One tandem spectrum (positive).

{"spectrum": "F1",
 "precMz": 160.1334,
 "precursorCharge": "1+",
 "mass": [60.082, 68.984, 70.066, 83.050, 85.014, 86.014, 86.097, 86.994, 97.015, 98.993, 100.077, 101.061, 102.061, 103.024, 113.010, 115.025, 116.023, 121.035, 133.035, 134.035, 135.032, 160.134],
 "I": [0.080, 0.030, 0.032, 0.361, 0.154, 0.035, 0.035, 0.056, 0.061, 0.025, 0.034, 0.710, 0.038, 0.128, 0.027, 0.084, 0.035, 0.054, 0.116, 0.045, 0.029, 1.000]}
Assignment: Composition C8H18NO2+; not identified further. Estimated probability 1.00. Eluted at 14 s.
Candidates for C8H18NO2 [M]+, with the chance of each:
  (2-hydroxy-4-oxopentyl)-trimethylazanium, CC(=O)CC(O)C[N+](C)(C)C 0.13
  none of these 0.87
